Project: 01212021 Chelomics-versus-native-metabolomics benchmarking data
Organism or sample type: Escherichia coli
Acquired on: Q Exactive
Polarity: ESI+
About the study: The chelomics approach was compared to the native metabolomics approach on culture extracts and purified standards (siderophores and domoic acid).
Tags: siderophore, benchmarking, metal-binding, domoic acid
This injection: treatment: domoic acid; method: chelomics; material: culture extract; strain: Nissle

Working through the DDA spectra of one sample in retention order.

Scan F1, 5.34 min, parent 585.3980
  86.097 ... 1.00 <C5H12N+>
  120.081 ... 0.20 <C8H10N+>
  121.085 ... 0.07
  143.118 ... 0.09 <C7H15N2O+>
  171.113 ... 0.08 <C8H15N2O2+>
  199.181 ... 0.25 <C11H23N2O+>
  200.139 ... 0.05 <C9H18N3O2+>
  227.175 ... 0.12 <C12H23N2O2+>
  228.134 ... 0.28 <C10H18N3O3+>
  313.223 ... 0.16 <C15H29N4O3+>
  341.218 ... 0.26 <C16H29N4O4+>
  426.308 ... 0.12 <C21H40N5O4+>
  454.302 ... 0.10 <C22H40N5O5+>
  585.403 ... 0.07 <C28H53N6O7+ precursor>
Ion C28H53N6O7+, likely [M+H]+ of C28H52N6O7; structure open.

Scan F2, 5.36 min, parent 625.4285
  86.097 ... 0.65 <C5H12N+>
  120.081 ... 0.13 <C8H10N+>
  141.102 ... 0.49 <C7H13N2O+>
  169.097 ... 0.79 <C8H13N2O2+>
  183.149 ... 0.24 <C10H19N2O+>
  199.180 ... 0.27 <C11H23N2O+>
  211.144 ... 0.21 <C11H19N2O2+>
  227.176 ... 0.23 <C12H23N2O2+>
  282.182 ... 0.24 <C14H24N3O3+>
  300.192 ... 1.00 <C14H26N3O4+>
  324.229 ... 0.14 <C17H30N3O3+>
  395.264 ... 0.18
  494.334 ... 0.10 <C25H44N5O5+>
  625.431 ... 0.17 <C31H57N6O7+ precursor>
Ion C31H57N6O7+, likely [M+H]+ of C31H56N6O7; structure open.

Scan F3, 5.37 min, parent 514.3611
  86.097 ... 1.00 <C5H12N+>
  120.081 ... 0.07 <C8H10N+>
  143.118 ... 0.17 <C7H15N2O+>
  171.113 ... 0.18 <C8H15N2O2+>
  199.181 ... 0.12 <C11H23N2O+>
  227.176 ... 0.07 <C12H23N2O2+>
  231.171 ... 0.08 <C11H23N2O3+>
  239.175 ... 0.07 <C13H23N2O2+>
  270.182 ... 0.16 <C13H24N3O3+>
  284.197 ... 0.34 <C14H26N3O3+>
  293.041 ... 0.08
  295.037 ... 0.14
  325.068 ... 0.16
  327.064 ... 0.32
Ion C25H48N5O6+, likely [M+H]+ of C25H47N5O6; structure open.
